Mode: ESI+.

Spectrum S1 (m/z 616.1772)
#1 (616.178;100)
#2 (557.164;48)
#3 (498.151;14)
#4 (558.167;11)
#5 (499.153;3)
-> Not annotated. Retention 2.3 min.

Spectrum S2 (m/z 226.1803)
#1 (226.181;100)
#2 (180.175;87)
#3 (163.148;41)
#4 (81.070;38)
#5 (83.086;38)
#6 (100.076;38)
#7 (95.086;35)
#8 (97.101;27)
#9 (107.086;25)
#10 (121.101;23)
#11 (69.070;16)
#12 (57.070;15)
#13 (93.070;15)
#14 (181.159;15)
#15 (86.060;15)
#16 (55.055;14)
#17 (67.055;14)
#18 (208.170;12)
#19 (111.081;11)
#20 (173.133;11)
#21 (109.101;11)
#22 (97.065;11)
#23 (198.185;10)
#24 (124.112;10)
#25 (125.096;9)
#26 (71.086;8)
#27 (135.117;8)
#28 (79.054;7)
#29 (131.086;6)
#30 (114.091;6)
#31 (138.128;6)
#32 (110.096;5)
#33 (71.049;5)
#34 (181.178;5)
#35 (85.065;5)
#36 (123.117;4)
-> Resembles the [M+H-H2O]+ spectrum of FA 13:1;O2 (m/z 227.1642); the precursor differs by +HN -O. 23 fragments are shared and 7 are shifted. That gives C13H24NO2+. Probably O replaced by NH (such as acid to amide); the site is not known. The formula is firmer than the structure. Retention 2.2 min.
Peak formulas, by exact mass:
  m/z 55.055 C4H7+
  m/z 57.070 C4H9+
  m/z 67.055 C5H7+
  m/z 69.070 C5H9+
  m/z 71.049 C4H7O+
  m/z 71.086 C5H11+
  m/z 79.054 C6H7+
  m/z 81.070 C6H9+
  m/z 83.086 C6H11+
  m/z 85.065 C5H9O+
  m/z 93.070 C7H9+
  m/z 95.086 C7H11+
  m/z 97.065 C6H9O+
  m/z 97.101 C7H13+
  m/z 100.076 C5H10NO+
  m/z 107.086 C8H11+
  m/z 109.101 C8H13+
  m/z 110.096 C7H12N+
  m/z 111.081 C7H11O+
  m/z 114.091 C6H12NO+
  m/z 121.101 C9H13+
  m/z 123.117 C9H15+
  m/z 124.112 C8H14N+
  m/z 125.096 C8H13O+
  m/z 135.117 C10H15+ loss of C3H9NO2
  m/z 138.128 C9H16N+ loss of C4H8O2
  m/z 163.148 C12H19+ loss of CH5NO2
  m/z 180.175 C12H22N+ loss of CH2O2
  m/z 181.159 C12H21O+ loss of CH3NO
  m/z 226.181 precursor

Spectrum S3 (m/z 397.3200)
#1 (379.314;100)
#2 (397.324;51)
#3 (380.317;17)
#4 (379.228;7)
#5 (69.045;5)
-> Unknown. Retention 2.3 min.

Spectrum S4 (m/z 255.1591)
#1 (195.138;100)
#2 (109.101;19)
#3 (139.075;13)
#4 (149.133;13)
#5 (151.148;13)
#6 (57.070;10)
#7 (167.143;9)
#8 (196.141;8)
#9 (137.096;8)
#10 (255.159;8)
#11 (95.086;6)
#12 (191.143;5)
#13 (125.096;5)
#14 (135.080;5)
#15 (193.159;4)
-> Composition C14H23O4+; not identified further. Confidence 0.99. Retention 2.3 min.
Peak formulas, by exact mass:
  m/z 57.070 C4H9+
  m/z 95.086 C7H11+
  m/z 109.101 C8H13+
  m/z 125.096 C8H13O+
  m/z 135.080 C9H11O+
  m/z 137.096 C9H13O+
  m/z 139.075 C8H11O2+
  m/z 149.133 C11H17+
  m/z 151.148 C11H19+
  m/z 167.143 C11H19O+ loss of C3H4O3
  m/z 191.143 C13H19O+ loss of CH2O2 + H2O
  m/z 193.159 C13H21O+ loss of CH2O3
  m/z 195.138 C12H19O2+ loss of C2H4O2
  m/z 255.159 precursor

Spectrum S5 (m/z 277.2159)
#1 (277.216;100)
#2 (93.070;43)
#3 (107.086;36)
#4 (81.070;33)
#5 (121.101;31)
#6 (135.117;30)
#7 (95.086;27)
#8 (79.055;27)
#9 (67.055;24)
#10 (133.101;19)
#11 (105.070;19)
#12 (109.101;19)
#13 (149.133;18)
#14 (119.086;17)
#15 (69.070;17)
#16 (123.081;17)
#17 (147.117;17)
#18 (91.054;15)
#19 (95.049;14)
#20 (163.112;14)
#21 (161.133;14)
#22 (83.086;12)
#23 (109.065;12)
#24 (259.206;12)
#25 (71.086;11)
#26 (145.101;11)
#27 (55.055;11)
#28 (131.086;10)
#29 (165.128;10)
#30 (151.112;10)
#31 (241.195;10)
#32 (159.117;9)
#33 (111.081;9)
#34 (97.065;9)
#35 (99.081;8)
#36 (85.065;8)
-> Composition C18H29O2+; not identified further. Confidence 1.00. Retention 2.2 min.
Peak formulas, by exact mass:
  m/z 55.055 C4H7+
  m/z 67.055 C5H7+
  m/z 69.070 C5H9+
  m/z 71.086 C5H11+
  m/z 79.055 C6H7+
  m/z 81.070 C6H9+
  m/z 83.086 C6H11+
  m/z 85.065 C5H9O+
  m/z 91.054 C7H7+
  m/z 93.070 C7H9+
  m/z 95.049 C6H7O+
  m/z 95.086 C7H11+
  m/z 97.065 C6H9O+
  m/z 99.081 C6H11O+
  m/z 105.070 C8H9+
  m/z 107.086 C8H11+
  m/z 109.065 C7H9O+
  m/z 109.101 C8H13+
  m/z 111.081 C7H11O+
  m/z 119.086 C9H11+
  m/z 121.101 C9H13+
  m/z 123.081 C8H11O+
  m/z 131.086 C10H11+
  m/z 133.101 C10H13+
  m/z 135.117 C10H15+
  m/z 145.101 C11H13+
  m/z 147.117 C11H15+
  m/z 149.133 C11H17+
  m/z 151.112 C10H15O+
  m/z 159.117 C12H15+
  m/z 161.133 C12H17+
  m/z 163.112 C11H15O+
  m/z 165.128 C11H17O+
  m/z 241.195 C18H25+ loss of 2 H2O
  m/z 259.206 C18H27O+ loss of H2O
  m/z 277.216 precursor

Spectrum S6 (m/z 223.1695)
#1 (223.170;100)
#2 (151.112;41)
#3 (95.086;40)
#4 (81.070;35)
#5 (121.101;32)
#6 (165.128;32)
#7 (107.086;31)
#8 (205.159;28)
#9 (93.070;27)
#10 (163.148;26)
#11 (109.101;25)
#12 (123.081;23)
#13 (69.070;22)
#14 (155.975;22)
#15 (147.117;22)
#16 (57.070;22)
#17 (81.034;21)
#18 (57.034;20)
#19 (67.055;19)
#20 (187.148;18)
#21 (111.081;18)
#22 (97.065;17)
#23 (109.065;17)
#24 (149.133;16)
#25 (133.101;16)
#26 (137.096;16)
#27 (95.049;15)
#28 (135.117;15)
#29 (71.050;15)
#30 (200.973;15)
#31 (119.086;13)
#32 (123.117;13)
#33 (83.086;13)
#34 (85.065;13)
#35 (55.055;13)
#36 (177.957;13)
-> Composition C14H23O2+; not identified further. Confidence 1.00. Retention 2.3 min.
Peak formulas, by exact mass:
  m/z 55.055 C4H7+
  m/z 57.034 C3H5O+
  m/z 57.070 C4H9+
  m/z 67.055 C5H7+
  m/z 69.070 C5H9+
  m/z 71.050 C4H7O+
  m/z 81.034 C5H5O+
  m/z 81.070 C6H9+
  m/z 83.086 C6H11+
  m/z 85.065 C5H9O+
  m/z 93.070 C7H9+
  m/z 95.049 C6H7O+
  m/z 95.086 C7H11+
  m/z 97.065 C6H9O+
  m/z 107.086 C8H11+
  m/z 109.065 C7H9O+
  m/z 109.101 C8H13+
  m/z 111.081 C7H11O+
  m/z 119.086 C9H11+
  m/z 121.101 C9H13+
  m/z 123.081 C8H11O+
  m/z 123.117 C9H15+
  m/z 133.101 C10H13+ loss of C4H10O2
  m/z 135.117 C10H15+ loss of C4H8O2
  m/z 137.096 C9H13O+ loss of C5H10O
  m/z 147.117 C11H15+ loss of C3H8O2
  m/z 149.133 C11H17+ loss of C3H6O2
  m/z 151.112 C10H15O+ loss of C4H8O
  m/z 163.148 C12H19+ loss of C2H4O2
  m/z 165.128 C11H17O+ loss of C3H6O
  m/z 187.148 C14H19+ loss of 2 H2O
  m/z 205.159 C14H21O+ loss of H2O
  m/z 223.170 precursor

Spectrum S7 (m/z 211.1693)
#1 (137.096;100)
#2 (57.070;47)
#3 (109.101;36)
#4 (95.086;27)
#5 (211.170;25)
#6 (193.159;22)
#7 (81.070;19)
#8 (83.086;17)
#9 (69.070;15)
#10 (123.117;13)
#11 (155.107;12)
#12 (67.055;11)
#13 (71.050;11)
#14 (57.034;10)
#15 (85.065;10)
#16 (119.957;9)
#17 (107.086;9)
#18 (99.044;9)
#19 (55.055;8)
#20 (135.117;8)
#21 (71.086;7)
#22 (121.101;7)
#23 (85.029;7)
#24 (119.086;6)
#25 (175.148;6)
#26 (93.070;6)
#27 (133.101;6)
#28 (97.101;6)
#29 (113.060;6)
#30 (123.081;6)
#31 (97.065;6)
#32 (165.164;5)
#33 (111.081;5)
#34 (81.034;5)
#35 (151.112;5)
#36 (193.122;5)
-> Composition C13H23O2+; not identified further. Confidence 1.00. Retention 2.4 min.
Peak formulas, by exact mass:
  m/z 55.055 C4H7+
  m/z 57.034 C3H5O+
  m/z 57.070 C4H9+
  m/z 67.055 C5H7+
  m/z 69.070 C5H9+
  m/z 71.050 C4H7O+
  m/z 71.086 C5H11+
  m/z 81.034 C5H5O+
  m/z 81.070 C6H9+
  m/z 83.086 C6H11+
  m/z 85.029 C4H5O2+
  m/z 85.065 C5H9O+
  m/z 93.070 C7H9+
  m/z 95.086 C7H11+
  m/z 97.065 C6H9O+
  m/z 97.101 C7H13+
  m/z 99.044 C5H7O2+
  m/z 107.086 C8H11+
  m/z 109.101 C8H13+
  m/z 111.081 C7H11O+
  m/z 113.060 C6H9O2+ loss of C7H14
  m/z 121.101 C9H13+ loss of C4H10O2
  m/z 123.081 C8H11O+ loss of C5H12O
  m/z 123.117 C9H15+ loss of C4H8O2
  m/z 133.101 C10H13+ loss of C3H10O2
  m/z 135.117 C10H15+ loss of C3H8O2
  m/z 137.096 C9H13O+ loss of C4H10O
  m/z 151.112 C10H15O+ loss of C3H8O
  m/z 155.107 C9H15O2+ loss of C4H8
  m/z 165.164 C12H21+ loss of CH2O2
  m/z 175.148 C13H19+ loss of 2 H2O
  m/z 193.159 C13H21O+ loss of H2O
  m/z 211.170 precursor

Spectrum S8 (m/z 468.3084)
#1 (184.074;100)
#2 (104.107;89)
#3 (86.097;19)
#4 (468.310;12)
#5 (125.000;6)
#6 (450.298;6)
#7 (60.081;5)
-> Fragments are those of a lysophosphatidylcholine. Mass fits LPC 14:0, C22H46NO7P, as [M+H]+. Retention 2.4 min.
Peak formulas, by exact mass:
  m/z 60.081 C3H10N+
  m/z 86.097 C5H12N+
  m/z 104.107 C5H14NO+
  m/z 125.000 C2H6O4P+
  m/z 184.074 C5H15NO4P+
  m/z 450.298 C22H45NO6P+ loss of H2O
  m/z 468.310 precursor

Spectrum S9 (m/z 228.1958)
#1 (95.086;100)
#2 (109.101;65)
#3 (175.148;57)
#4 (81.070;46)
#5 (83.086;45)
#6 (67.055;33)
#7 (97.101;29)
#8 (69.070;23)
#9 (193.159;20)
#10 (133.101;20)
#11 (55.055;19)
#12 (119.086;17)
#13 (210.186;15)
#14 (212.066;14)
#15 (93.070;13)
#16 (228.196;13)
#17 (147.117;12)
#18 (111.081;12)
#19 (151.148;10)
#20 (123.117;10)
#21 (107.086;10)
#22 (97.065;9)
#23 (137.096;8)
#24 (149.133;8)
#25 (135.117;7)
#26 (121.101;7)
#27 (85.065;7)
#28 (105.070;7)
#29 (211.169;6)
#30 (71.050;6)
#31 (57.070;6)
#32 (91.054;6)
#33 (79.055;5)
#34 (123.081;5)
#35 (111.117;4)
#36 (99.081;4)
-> Composition C13H26NO2+; not identified further. Class: Fatty Acyls. Confidence 1.00. Retention 2.3 min.
Peak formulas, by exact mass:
  m/z 55.055 C4H7+
  m/z 57.070 C4H9+
  m/z 67.055 C5H7+
  m/z 69.070 C5H9+
  m/z 71.050 C4H7O+
  m/z 79.055 C6H7+
  m/z 81.070 C6H9+
  m/z 83.086 C6H11+
  m/z 85.065 C5H9O+
  m/z 91.054 C7H7+
  m/z 93.070 C7H9+
  m/z 95.086 C7H11+
  m/z 97.065 C6H9O+
  m/z 97.101 C7H13+
  m/z 99.081 C6H11O+
  m/z 105.070 C8H9+
  m/z 107.086 C8H11+
  m/z 109.101 C8H13+
  m/z 111.081 C7H11O+
  m/z 111.117 C8H15+
  m/z 119.086 C9H11+
  m/z 121.101 C9H13+
  m/z 123.081 C8H11O+
  m/z 123.117 C9H15+
  m/z 133.101 C10H13+ loss of C3H13NO2
  m/z 135.117 C10H15+ loss of C3H11NO2
  m/z 147.117 C11H15+ loss of C2H11NO2
  m/z 149.133 C11H17+ loss of C2H9NO2
  m/z 151.148 C11H19+ loss of C2H7NO2
  m/z 175.148 C13H19+ loss of 2 H2O + NH3
  m/z 193.159 C13H21O+ loss of H2O + NH3
  m/z 210.186 C13H24NO+ loss of H2O
  m/z 211.169 C13H23O2+ loss of NH3
  m/z 228.196 precursor

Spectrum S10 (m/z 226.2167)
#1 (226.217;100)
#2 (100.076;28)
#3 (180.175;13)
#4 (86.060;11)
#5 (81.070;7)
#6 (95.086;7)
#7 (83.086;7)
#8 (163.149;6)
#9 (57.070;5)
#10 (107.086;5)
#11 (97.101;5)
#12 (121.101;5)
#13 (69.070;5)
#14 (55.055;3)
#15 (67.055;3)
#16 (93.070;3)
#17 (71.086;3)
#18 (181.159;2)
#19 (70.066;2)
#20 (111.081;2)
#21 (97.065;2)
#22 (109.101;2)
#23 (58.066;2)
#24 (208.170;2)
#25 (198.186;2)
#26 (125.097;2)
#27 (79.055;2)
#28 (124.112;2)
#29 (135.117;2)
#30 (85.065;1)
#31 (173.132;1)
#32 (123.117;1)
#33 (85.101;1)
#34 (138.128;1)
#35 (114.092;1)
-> Composition C14H28NO+; not identified further. Confidence 0.99. Retention 2.2 min.
Peak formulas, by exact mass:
  m/z 55.055 C4H7+
  m/z 57.070 C4H9+
  m/z 58.066 C3H8N+
  m/z 67.055 C5H7+
  m/z 69.070 C5H9+
  m/z 70.066 C4H8N+
  m/z 71.086 C5H11+
  m/z 79.055 C6H7+
  m/z 81.070 C6H9+
  m/z 83.086 C6H11+
  m/z 85.065 C5H9O+
  m/z 85.101 C6H13+
  m/z 86.060 C4H8NO+
  m/z 93.070 C7H9+
  m/z 95.086 C7H11+
  m/z 97.065 C6H9O+
  m/z 97.101 C7H13+
  m/z 100.076 C5H10NO+
  m/z 107.086 C8H11+
  m/z 109.101 C8H13+
  m/z 111.081 C7H11O+
  m/z 114.092 C6H12NO+
  m/z 121.101 C9H13+
  m/z 123.117 C9H15+
  m/z 124.112 C8H14N+
  m/z 125.097 C8H13O+
  m/z 138.128 C9H16N+ loss of C5H12O
  m/z 163.149 C12H19+ loss of C2H9NO
  m/z 180.175 C12H22N+ loss of C2H6O
  m/z 181.159 C12H21O+ loss of C2H7N
  m/z 198.186 C12H24NO+ loss of C2H4
  m/z 226.217 precursor

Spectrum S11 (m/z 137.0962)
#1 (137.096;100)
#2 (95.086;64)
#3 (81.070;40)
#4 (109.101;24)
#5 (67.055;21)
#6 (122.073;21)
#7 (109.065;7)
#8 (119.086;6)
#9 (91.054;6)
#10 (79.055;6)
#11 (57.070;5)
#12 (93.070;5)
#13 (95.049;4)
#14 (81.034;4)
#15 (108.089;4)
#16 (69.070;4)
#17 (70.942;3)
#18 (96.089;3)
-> Composition C9H13O+; not identified further. Confidence 1.00. May be an in-source fragment of S6. Retention 2.4 min.
Peak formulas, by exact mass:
  m/z 57.070 C4H9+ loss of C5H4O
  m/z 67.055 C5H7+ loss of C4H6O
  m/z 69.070 C5H9+ loss of C4H4O
  m/z 79.055 C6H7+ loss of C3H6O
  m/z 81.034 C5H5O+ loss of C4H8
  m/z 81.070 C6H9+ loss of C3H4O
  m/z 91.054 C7H7+ loss of C2H6O
  m/z 93.070 C7H9+ loss of C2H4O
  m/z 95.049 C6H7O+ loss of C3H6
  m/z 95.086 C7H11+ loss of C2H2O
  m/z 109.065 C7H9O+ loss of C2H4
  m/z 109.101 C8H13+ loss of CO
  m/z 119.086 C9H11+ loss of H2O
  m/z 122.073 C8H10O+•
  m/z 137.096 precursor

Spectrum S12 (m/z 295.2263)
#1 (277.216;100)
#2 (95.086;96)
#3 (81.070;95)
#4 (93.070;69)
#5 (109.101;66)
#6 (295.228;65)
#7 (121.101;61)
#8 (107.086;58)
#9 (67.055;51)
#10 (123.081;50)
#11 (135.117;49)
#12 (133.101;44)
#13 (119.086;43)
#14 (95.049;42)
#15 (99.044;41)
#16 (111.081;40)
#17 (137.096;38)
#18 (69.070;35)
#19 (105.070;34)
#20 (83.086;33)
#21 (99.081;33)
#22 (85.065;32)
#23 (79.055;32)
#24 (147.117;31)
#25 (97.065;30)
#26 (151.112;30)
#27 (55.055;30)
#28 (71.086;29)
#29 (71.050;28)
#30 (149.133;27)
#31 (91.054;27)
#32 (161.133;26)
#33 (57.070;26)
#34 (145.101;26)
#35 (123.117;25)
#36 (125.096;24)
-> Composition C18H31O3+; not identified further. Confidence 1.00. Retention 2.2 min.
Peak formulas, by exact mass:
  m/z 55.055 C4H7+
  m/z 57.070 C4H9+
  m/z 67.055 C5H7+
  m/z 69.070 C5H9+
  m/z 71.050 C4H7O+
  m/z 71.086 C5H11+
  m/z 79.055 C6H7+
  m/z 81.070 C6H9+
  m/z 83.086 C6H11+
  m/z 85.065 C5H9O+
  m/z 91.054 C7H7+
  m/z 93.070 C7H9+
  m/z 95.049 C6H7O+
  m/z 95.086 C7H11+
  m/z 97.065 C6H9O+
  m/z 99.044 C5H7O2+
  m/z 99.081 C6H11O+
  m/z 105.070 C8H9+
  m/z 107.086 C8H11+
  m/z 109.101 C8H13+
  m/z 111.081 C7H11O+
  m/z 119.086 C9H11+
  m/z 121.101 C9H13+
  m/z 123.081 C8H11O+
  m/z 123.117 C9H15+
  m/z 125.096 C8H13O+
  m/z 133.101 C10H13+
  m/z 135.117 C10H15+
  m/z 137.096 C9H13O+
  m/z 145.101 C11H13+
  m/z 147.117 C11H15+
  m/z 149.133 C11H17+
  m/z 151.112 C10H15O+
  m/z 161.133 C12H17+
  m/z 277.216 C18H29O2+ loss of H2O
  m/z 295.228 precursor

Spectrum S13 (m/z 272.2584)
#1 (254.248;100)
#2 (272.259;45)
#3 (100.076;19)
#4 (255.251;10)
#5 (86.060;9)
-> Ion C16H34NO2+, likely [M+H]+ of C16H33NO2; structure open. Confidence 0.81. Retention 2.3 min.
Peak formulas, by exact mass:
  m/z 86.060 C4H8NO+
  m/z 100.076 C5H10NO+
  m/z 254.248 C16H32NO+ loss of H2O
  m/z 272.259 precursor
Chance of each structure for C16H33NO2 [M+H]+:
  CCCCCCCCCCCCN1CCOC(O)C1 (in silico), p=0.11
  something else, p=0.89

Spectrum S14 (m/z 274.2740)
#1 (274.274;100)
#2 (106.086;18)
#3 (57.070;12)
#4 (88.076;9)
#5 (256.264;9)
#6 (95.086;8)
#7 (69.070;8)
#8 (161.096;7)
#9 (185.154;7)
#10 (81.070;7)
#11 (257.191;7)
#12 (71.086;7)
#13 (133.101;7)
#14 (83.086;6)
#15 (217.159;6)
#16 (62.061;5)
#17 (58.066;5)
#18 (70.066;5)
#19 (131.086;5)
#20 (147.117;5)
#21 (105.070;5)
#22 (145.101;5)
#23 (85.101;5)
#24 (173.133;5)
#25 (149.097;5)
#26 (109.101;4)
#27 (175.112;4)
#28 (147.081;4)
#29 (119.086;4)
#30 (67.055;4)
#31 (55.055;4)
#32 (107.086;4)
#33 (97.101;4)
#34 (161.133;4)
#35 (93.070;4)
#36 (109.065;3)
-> Composition C16H36NO2+; not identified further. Confidence 1.00. Retention 2.3 min.
Peak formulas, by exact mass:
  m/z 55.055 C4H7+
  m/z 57.070 C4H9+
  m/z 67.055 C5H7+
  m/z 69.070 C5H9+
  m/z 71.086 C5H11+
  m/z 81.070 C6H9+
  m/z 83.086 C6H11+
  m/z 85.101 C6H13+
  m/z 93.070 C7H9+
  m/z 95.086 C7H11+
  m/z 97.101 C7H13+
  m/z 107.086 C8H11+
  m/z 109.101 C8H13+
  m/z 256.264 C16H34NO+ loss of H2O
  m/z 274.274 precursor

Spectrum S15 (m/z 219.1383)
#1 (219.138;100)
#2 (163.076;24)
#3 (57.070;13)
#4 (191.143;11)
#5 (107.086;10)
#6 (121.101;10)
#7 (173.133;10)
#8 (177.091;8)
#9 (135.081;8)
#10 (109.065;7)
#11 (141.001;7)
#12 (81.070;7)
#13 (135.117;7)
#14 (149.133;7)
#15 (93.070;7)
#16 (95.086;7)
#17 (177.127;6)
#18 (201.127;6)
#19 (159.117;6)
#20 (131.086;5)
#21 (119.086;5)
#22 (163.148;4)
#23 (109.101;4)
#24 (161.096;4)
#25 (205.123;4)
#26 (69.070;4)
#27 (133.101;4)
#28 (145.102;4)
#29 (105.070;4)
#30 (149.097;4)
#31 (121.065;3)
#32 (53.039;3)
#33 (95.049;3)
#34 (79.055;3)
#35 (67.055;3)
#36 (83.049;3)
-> Composition C14H19O2+; not identified further. Confidence 1.00. Retention 2.3 min.
Peak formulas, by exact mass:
  m/z 53.039 C4H5+
  m/z 57.070 C4H9+
  m/z 67.055 C5H7+
  m/z 69.070 C5H9+
  m/z 79.055 C6H7+
  m/z 81.070 C6H9+
  m/z 83.049 C5H7O+
  m/z 93.070 C7H9+
  m/z 95.049 C6H7O+
  m/z 95.086 C7H11+
  m/z 105.070 C8H9+
  m/z 107.086 C8H11+
  m/z 109.065 C7H9O+
  m/z 109.101 C8H13+
  m/z 119.086 C9H11+
  m/z 121.065 C8H9O+ loss of C6H10O
  m/z 121.101 C9H13+ loss of C5H6O2
  m/z 131.086 C10H11+ loss of C4H8O2
  m/z 133.101 C10H13+ loss of C4H6O2
  m/z 135.081 C9H11O+ loss of C5H8O
  m/z 135.117 C10H15+ loss of C4H4O2
  m/z 145.102 C11H13+ loss of C3H6O2
  m/z 149.097 C10H13O+ loss of C4H6O
  m/z 149.133 C11H17+ loss of C3H2O2
  m/z 159.117 C12H15+ loss of C2H4O2
  m/z 161.096 C11H13O+ loss of C3H6O
  m/z 163.076 C10H11O2+ loss of C4H8
  m/z 163.148 C12H19+ loss of C2O2
  m/z 173.133 C13H17+ loss of CH2O2
  m/z 177.091 C11H13O2+ loss of C3H6
  m/z 177.127 C12H17O+ loss of C2H2O
  m/z 191.143 C13H19O+ loss of CO
  m/z 201.127 C14H17O+ loss of H2O
  m/z 205.123 C13H17O2+ loss of CH2
  m/z 219.138 precursor

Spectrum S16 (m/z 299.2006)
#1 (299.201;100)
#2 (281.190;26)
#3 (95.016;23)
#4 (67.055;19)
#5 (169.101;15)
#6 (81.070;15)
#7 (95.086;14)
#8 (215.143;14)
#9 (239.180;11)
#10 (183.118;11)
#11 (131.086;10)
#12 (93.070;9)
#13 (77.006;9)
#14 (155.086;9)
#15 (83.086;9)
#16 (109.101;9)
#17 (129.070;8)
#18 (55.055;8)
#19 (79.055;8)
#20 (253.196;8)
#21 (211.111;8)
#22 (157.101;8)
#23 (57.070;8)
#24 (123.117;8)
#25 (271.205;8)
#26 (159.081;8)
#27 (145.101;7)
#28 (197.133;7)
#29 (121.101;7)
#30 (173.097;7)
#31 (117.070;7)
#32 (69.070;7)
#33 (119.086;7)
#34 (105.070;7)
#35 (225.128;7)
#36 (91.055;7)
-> Composition C20H27O2+; not identified further. Confidence 1.00. Retention 2.2 min.
Peak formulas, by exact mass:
  m/z 55.055 C4H7+
  m/z 57.070 C4H9+
  m/z 67.055 C5H7+
  m/z 69.070 C5H9+
  m/z 79.055 C6H7+
  m/z 81.070 C6H9+
  m/z 83.086 C6H11+
  m/z 91.055 C7H7+
  m/z 93.070 C7H9+
  m/z 95.086 C7H11+
  m/z 105.070 C8H9+
  m/z 109.101 C8H13+
  m/z 117.070 C9H9+
  m/z 119.086 C9H11+
  m/z 121.101 C9H13+
  m/z 123.117 C9H15+
  m/z 129.070 C10H9+
  m/z 131.086 C10H11+
  m/z 145.101 C11H13+
  m/z 155.086 C12H11+
  m/z 157.101 C12H13+
  m/z 159.081 C11H11O+
  m/z 169.101 C13H13+
  m/z 173.097 C12H13O+
  m/z 183.118 C14H15+
  m/z 197.133 C15H17+
  m/z 211.111 C15H15O+ loss of C5H12O
  m/z 215.143 C15H19O+ loss of C5H8O
  m/z 225.128 C16H17O+ loss of C4H10O
  m/z 239.180 C18H23+ loss of C2H4O2
  m/z 253.196 C19H25+ loss of CH2O2
  m/z 271.205 C19H27O+ loss of CO
  m/z 281.190 C20H25O+ loss of H2O
  m/z 299.201 precursor

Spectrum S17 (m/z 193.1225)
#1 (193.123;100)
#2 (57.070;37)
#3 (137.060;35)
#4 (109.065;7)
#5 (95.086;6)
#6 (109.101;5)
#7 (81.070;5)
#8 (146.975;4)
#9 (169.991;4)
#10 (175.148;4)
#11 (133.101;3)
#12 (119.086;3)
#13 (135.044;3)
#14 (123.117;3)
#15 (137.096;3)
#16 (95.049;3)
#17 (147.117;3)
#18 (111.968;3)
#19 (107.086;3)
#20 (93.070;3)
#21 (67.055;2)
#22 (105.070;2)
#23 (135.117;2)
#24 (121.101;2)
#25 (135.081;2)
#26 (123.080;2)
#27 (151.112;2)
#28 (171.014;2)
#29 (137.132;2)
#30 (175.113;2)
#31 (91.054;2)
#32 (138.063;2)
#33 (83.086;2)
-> Composition C12H17O2+; not identified further. Confidence 0.99. Retention 2.4 min.
Peak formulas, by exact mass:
  m/z 57.070 C4H9+
  m/z 67.055 C5H7+
  m/z 81.070 C6H9+
  m/z 83.086 C6H11+
  m/z 91.054 C7H7+
  m/z 93.070 C7H9+
  m/z 95.049 C6H7O+ loss of C6H10O
  m/z 95.086 C7H11+ loss of C5H6O2
  m/z 105.070 C8H9+ loss of C4H8O2
  m/z 107.086 C8H11+ loss of C4H6O2
  m/z 109.065 C7H9O+ loss of C5H8O
  m/z 109.101 C8H13+ loss of C4H4O2
  m/z 119.086 C9H11+ loss of C3H6O2
  m/z 121.101 C9H13+ loss of C3H4O2
  m/z 123.080 C8H11O+ loss of C4H6O
  m/z 123.117 C9H15+ loss of C3H2O2
  m/z 133.101 C10H13+ loss of C2H4O2
  m/z 135.044 C8H7O2+ loss of C4H10
  m/z 135.081 C9H11O+ loss of C3H6O
  m/z 135.117 C10H15+ loss of C2H2O2
  m/z 137.060 C8H9O2+ loss of C4H8
  m/z 137.096 C9H13O+ loss of C3H4O
  m/z 137.132 C10H17+ loss of C2O2
  m/z 147.117 C11H15+ loss of CH2O2
  m/z 151.112 C10H15O+ loss of C2H2O
  m/z 175.113 C12H15O+ loss of H2O
  m/z 193.123 precursor

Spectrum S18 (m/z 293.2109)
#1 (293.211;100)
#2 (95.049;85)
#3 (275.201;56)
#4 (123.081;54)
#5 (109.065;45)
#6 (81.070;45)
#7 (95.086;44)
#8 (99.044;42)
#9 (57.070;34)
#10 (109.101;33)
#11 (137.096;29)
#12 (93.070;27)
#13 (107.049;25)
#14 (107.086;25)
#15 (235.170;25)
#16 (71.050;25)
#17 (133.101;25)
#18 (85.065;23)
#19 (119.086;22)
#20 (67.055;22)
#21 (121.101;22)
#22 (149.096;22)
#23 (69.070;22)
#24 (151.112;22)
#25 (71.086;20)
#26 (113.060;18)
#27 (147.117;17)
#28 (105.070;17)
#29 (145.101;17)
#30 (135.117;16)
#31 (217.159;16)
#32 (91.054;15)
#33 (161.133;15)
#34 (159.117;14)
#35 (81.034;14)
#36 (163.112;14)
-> Composition C18H29O3+; not identified further. Class: Fatty Acyls. Confidence 1.00. Retention 2.3 min.
Peak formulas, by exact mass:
  m/z 57.070 C4H9+
  m/z 67.055 C5H7+
  m/z 69.070 C5H9+
  m/z 71.050 C4H7O+
  m/z 71.086 C5H11+
  m/z 81.034 C5H5O+
  m/z 81.070 C6H9+
  m/z 85.065 C5H9O+
  m/z 91.054 C7H7+
  m/z 93.070 C7H9+
  m/z 95.049 C6H7O+
  m/z 95.086 C7H11+
  m/z 99.044 C5H7O2+
  m/z 105.070 C8H9+
  m/z 107.049 C7H7O+
  m/z 107.086 C8H11+
  m/z 109.065 C7H9O+
  m/z 109.101 C8H13+
  m/z 113.060 C6H9O2+
  m/z 119.086 C9H11+
  m/z 121.101 C9H13+
  m/z 123.081 C8H11O+
  m/z 133.101 C10H13+
  m/z 135.117 C10H15+
  m/z 137.096 C9H13O+
  m/z 145.101 C11H13+
  m/z 147.117 C11H15+
  m/z 149.096 C10H13O+
  m/z 151.112 C10H15O+
  m/z 159.117 C12H15+
  m/z 161.133 C12H17+
  m/z 163.112 C11H15O+
  m/z 217.159 C15H21O+ loss of C3H8O2
  m/z 235.170 C15H23O2+ loss of C3H6O
  m/z 275.201 C18H27O2+ loss of H2O
  m/z 293.211 precursor

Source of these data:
Instrument: Q Exactive
Study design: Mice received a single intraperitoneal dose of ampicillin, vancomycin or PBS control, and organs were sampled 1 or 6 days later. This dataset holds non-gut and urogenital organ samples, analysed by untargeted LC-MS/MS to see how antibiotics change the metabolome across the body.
Run details: run type: blank
Study: ABX 3D Mouse Plates 22-28
